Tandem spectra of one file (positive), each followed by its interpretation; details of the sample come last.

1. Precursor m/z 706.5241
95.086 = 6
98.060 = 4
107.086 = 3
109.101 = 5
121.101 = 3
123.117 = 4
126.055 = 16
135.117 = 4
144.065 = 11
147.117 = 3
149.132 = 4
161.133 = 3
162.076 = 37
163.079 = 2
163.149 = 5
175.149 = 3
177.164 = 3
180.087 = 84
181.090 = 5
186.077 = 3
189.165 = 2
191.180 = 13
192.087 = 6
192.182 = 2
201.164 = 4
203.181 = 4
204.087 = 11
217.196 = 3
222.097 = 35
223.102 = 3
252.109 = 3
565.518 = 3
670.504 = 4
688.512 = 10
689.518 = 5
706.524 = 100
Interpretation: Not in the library, but it fragments like Bacteriohopanetetrol carbapseudopentose ether (CC(CCC(O)C(O)C(O)COC1C(N)C(O)C(O)C1(O)CO)C1CCC2(C)C1CCC1(C)C2CCC2C3(C)CCCC(C)(C)C3CCC21C) offset by -2.0157 = -H2. Ion C41H72NO8+, neutral C41H71NO8. Reads as two fewer hydrogens (one more ring or double bond). The scaffold is a hypothesis. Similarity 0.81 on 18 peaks. Retention 14.1 min.
Peaks:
  m/z 706.524 precursor
  m/z 688.512 C41H70NO7+ loss of H2O
  m/z 222.097 C8H16NO6+
  m/z 204.087 C8H14NO5+
  m/z 191.180 C14H23+
  m/z 180.087 C6H14NO5+
  m/z 163.149 C12H19+
  m/z 162.076 C6H12NO4+
  m/z 161.133 C12H17+
  m/z 149.132 C11H17+
  m/z 147.117 C11H15+
  m/z 144.065 C6H10NO3+
  m/z 135.117 C10H15+
  m/z 126.055 C6H8NO2+
  m/z 123.117 C9H15+
  m/z 121.101 C9H13+
  m/z 109.101 C8H13+
  m/z 107.086 C8H11+
  m/z 95.086 C7H11+

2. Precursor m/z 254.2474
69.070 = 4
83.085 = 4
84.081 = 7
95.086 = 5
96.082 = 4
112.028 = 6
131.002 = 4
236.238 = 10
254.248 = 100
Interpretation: Ion formula C16H32NO+; adduct and structure open. Retention 14.9 min.
Peaks:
  m/z 254.248 precursor
  m/z 236.238 C16H30N+ loss of H2O
  m/z 95.086 C7H11+
  m/z 84.081 C5H10N+
  m/z 83.085 C6H11+
  m/z 69.070 C5H9+

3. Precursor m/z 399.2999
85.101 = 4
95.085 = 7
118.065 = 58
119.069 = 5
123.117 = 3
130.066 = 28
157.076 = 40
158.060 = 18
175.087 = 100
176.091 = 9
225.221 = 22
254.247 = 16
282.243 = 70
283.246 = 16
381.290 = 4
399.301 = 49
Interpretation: Likely formula C25H38N2O2 ([M+H]+, ion C25H39N2O2+). Likely class: Indoles and derivatives. Retention 15.3 min.
Peaks:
  m/z 399.301 precursor
  m/z 381.290 C25H37N2O+ loss of H2O
  m/z 282.243 C17H32NO2+
  m/z 254.247 C16H32NO+
  m/z 225.221 C15H29O+
  m/z 175.087 C10H11N2O+
  m/z 158.060 C10H8NO+
  m/z 157.076 C10H9N2+
  m/z 130.066 C9H8N+
  m/z 118.065 C8H8N+
  m/z 95.085 C7H11+
Ranked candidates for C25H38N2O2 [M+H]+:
  CCCCCCCCCCCCCCC(=O)NCC(=O)c1c[nH]c2ccccc12 (in silico), p=17%
  something else, p=83%

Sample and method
Organism or sample type: Burkholderia
Acquired on: impact
Medium: LB
Strain: Burkholderia cenocepacia K56-2
Extract: ethyl acetate
Title: Burkholderia trimethoprim LB
Tags: Burkholderia, Trimethoprim
